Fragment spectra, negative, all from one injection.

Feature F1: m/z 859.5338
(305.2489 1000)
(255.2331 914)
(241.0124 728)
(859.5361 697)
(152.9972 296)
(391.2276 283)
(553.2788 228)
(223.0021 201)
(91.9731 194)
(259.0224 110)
phosphatidylinositol; PI 16:0_20:3; C45H81O13P; [M-H]-. Double-bond positions are not determined. RT 8.7 min. Energy setting: 27.5.
Fragment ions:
152.9972 C3H6O5P-
223.0021 C6H8O7P-
241.0124 C6H10O8P-
255.2331 C16H31O2-
305.2489 C20H33O2-
553.2788 C25H46O11P-
859.5361 C45H80O13P- (precursor)

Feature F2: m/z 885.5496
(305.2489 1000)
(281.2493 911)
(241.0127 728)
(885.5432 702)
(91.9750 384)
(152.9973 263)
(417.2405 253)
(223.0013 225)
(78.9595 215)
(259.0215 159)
Fragments are those of a phosphatidylinositol. Mass fits PI 18:1_20:3, C47H83O13P, as [M-H]-. RT 8.7 min. Energy setting: 27.5.
Fragment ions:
78.9595 O3P-
152.9973 C3H6O5P-
223.0013 C6H8O7P-
281.2493 C18H33O2-
305.2489 C20H33O2-
885.5432 C47H82O13P- (precursor)

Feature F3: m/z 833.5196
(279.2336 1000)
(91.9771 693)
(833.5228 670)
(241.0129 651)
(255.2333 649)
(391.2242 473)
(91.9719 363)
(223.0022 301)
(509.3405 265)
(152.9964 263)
phosphatidylinositol; PI 16:0_18:2; C43H79O13P; [M-H]-. RT 8.7 min. Energy setting: 27.5.
Fragment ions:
152.9964 C3H6O5P-
255.2333 C16H31O2-
279.2336 C18H31O2-
509.3405 C29H50O5P-
833.5228 C43H78O13P- (precursor)

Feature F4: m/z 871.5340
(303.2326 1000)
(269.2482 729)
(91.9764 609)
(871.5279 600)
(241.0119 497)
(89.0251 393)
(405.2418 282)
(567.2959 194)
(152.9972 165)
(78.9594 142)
Level 3: PI 17:0_20:4 | C46H81O13P | [M-H]-. RT 8.7 min. Energy setting: 27.5.
Fragment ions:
78.9594 O3P-
89.0251 C3H5O3-
152.9972 C3H6O5P-
241.0119 C6H10O8P-
269.2482 C17H33O2-
303.2326 C20H31O2-
567.2959 C26H48O11P-
871.5279 C46H80O13P- (precursor)

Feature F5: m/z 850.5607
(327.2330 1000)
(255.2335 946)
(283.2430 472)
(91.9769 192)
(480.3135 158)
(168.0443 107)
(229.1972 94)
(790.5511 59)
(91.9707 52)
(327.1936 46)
Lipid: PC 16:0_22:6 (C46H80NO8P, [M+HCOO]-). RT 8.8 min. Energy setting: 27.5.
Fragment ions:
168.0443 C4H11NO4P-
229.1972 C17H25-
255.2335 C16H31O2-
283.2430 C21H31-
327.1936 C14H32O6P-

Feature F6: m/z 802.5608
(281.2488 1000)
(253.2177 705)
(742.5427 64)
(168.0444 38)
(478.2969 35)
Head-group and chain ions give phosphatidylcholine: PC 16:1_18:1, C42H80NO8P, [M+HCOO]-. Double-bond positions are not determined. RT 8.8 min. Energy setting: 27.5.
Fragment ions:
253.2177 C16H29O2-
281.2488 C18H33O2-
742.5427 C41H77NO8P- loss of C2H4O2

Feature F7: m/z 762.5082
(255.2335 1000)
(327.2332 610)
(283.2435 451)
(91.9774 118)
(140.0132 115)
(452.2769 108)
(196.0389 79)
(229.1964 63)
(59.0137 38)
Fragments are those of a phosphatidylethanolamine. Mass fits PE 16:0_22:6, C43H74NO8P, as [M-H]-. RT 8.9 min. Energy setting: 27.5.
Fragment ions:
196.0389 C5H11NO5P-
229.1964 C17H25-
255.2335 C16H31O2-
283.2435 C21H31-
452.2769 C21H43NO7P-

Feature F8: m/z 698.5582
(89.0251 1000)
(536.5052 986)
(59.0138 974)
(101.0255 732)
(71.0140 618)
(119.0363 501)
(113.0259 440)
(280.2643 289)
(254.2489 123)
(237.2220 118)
Lipid HexCer 34:1;O2 (C40H77NO8, [M-H]-); chains and positions are not fixed. RT 9.0 min. Energy setting: 27.5.
Fragment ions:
59.0138 C2H3O2-
71.0140 C3H3O2-
89.0251 C3H5O3-
101.0255 C4H5O3-
113.0259 C5H5O3-
119.0363 C4H7O4-
237.2220 C16H29O-
254.2489 C16H32NO-
280.2643 C18H34NO-
536.5052 C34H66NO3- loss of C6H10O5

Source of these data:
Species: Mus musculus
Mass spectrometer: Thermo Q Exactive Orbitrap
This injection: material: blood plasma; medium: linoleic acid-enriched diet; treatment: dimethyl fumarate; chromatography: Reversed phase; Thermo Acclaim C30 (150 x 2.1mm,3um); sample source: Plasma; diet: LA
Data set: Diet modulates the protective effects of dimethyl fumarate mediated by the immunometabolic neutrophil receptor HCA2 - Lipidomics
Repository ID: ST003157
